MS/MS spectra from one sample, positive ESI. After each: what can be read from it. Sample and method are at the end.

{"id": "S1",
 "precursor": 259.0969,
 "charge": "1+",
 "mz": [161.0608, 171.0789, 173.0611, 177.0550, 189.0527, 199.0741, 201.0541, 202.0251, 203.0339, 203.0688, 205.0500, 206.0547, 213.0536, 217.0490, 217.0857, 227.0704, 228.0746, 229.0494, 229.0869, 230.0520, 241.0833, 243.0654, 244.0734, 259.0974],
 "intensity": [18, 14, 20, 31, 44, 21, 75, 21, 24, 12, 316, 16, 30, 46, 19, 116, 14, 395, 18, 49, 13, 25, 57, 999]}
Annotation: Ion C15H15O4+, likely [M+H]+ of C15H14O4; structure open. Class: Coumarins and derivatives. Eluted at 5.3 min.
Ranked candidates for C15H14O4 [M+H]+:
- Xanthoxyletin, COc1c2c(cc3oc(=O)ccc13)OC(C)(C)C=C2, p=24%
- 5-Methoxyseselin, COc1cc2c(c3oc(=O)ccc13)C=CC(C)(C)O2, p=7%
- other, p=69%
Peak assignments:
- m/z 259.0974 C15H15O4+ precursor
- m/z 244.0734 C14H12O4+•
- m/z 243.0654 C14H11O4+ (loss of CH4)
- m/z 229.0869 C14H13O3+ (loss of CH2O)
- m/z 229.0494 C13H9O4+ (loss of C2H6)
- m/z 227.0704 C14H11O3+ (loss of CH4O)
- m/z 217.0857 C13H13O3+ (loss of C2H2O)
- m/z 217.0490 C12H9O4+ (loss of C3H6)
- m/z 205.0500 C11H9O4+ (loss of C4H6)
- m/z 203.0339 C11H7O4+ (loss of C4H8)
- m/z 201.0541 C12H9O3+ (loss of C3H6O)
- m/z 177.0550 C10H9O3+ (loss of C5H6O)
- m/z 161.0608 C10H9O2+ (loss of C5H6O2)

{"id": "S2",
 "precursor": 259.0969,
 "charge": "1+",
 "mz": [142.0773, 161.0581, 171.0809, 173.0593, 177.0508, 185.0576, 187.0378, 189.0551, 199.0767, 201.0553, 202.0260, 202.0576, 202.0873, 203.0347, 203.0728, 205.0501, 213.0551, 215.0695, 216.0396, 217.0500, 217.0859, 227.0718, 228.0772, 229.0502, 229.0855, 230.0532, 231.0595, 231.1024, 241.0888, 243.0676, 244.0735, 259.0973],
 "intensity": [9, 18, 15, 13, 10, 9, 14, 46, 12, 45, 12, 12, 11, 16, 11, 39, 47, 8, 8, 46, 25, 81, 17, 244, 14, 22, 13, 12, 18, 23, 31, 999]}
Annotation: Ion C15H15O4+, likely [M+H]+ of C15H14O4; structure open. Eluted at 5.4 min.
Ranked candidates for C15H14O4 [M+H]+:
- Xanthoxyletin, COc1c2c(cc3oc(=O)ccc13)OC(C)(C)C=C2, p=24%
- 5-Methoxyseselin, COc1cc2c(c3oc(=O)ccc13)C=CC(C)(C)O2, p=7%
- other, p=69%
Peak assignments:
- m/z 259.0973 C15H15O4+ precursor
- m/z 244.0735 C14H12O4+•
- m/z 231.1024 C14H15O3+ (loss of CO)
- m/z 229.0855 C14H13O3+ (loss of CH2O)
- m/z 229.0502 C13H9O4+ (loss of C2H6)
- m/z 217.0859 C13H13O3+ (loss of C2H2O)
- m/z 217.0500 C12H9O4+ (loss of C3H6)
- m/z 213.0551 C13H9O3+ (loss of C2H6O)
- m/z 205.0501 C11H9O4+ (loss of C4H6)
- m/z 203.0347 C11H7O4+ (loss of C4H8)
- m/z 201.0553 C12H9O3+ (loss of C3H6O)
- m/z 189.0551 C11H9O3+ (loss of C4H6O)
- m/z 173.0593 C11H9O2+ (loss of C4H6O2)
- m/z 171.0809 C12H11O+ (loss of C3H4O3)

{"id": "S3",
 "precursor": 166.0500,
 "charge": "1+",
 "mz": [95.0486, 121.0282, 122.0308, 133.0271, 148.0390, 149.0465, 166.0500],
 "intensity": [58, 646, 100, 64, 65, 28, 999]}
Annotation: Ion C8H8NO3+, likely [M+H]+ of C8H7NO3; structure open. Eluted at 5.4 min.
Ranked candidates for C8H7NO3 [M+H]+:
- 3-hydroxy-2H-1,3-benzoxazin-4-one, O=C1c2ccccc2OCN1O, p=22%
- PHBA, O=C(C=NO)c1ccc(O)cc1, p=15%
- 2-hydroxyimino-1-(3-hydroxyphenyl)ethanone, O=C(C=NO)c1cccc(O)c1, p=4%
- 3-hydroxy-2,3-dihydro-1,2-benzoxazin-4-one, O=C1c2ccccc2ONC1O, p=3%
- other, p=56%
Peak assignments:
- m/z 166.0500 C8H8NO3+ precursor
- m/z 148.0390 C8H6NO2+ (loss of H2O)
- m/z 121.0282 C7H5O2+ (loss of CH3NO)
- m/z 95.0486 C6H7O+ (loss of C2HNO2)

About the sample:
Organism: Citrus sinensis
Acquired on: maXis 4G
Preparation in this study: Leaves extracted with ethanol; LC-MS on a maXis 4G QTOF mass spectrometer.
Extract: ethanol
Method: maXis 4G LC-MS
Material: leaf
Project: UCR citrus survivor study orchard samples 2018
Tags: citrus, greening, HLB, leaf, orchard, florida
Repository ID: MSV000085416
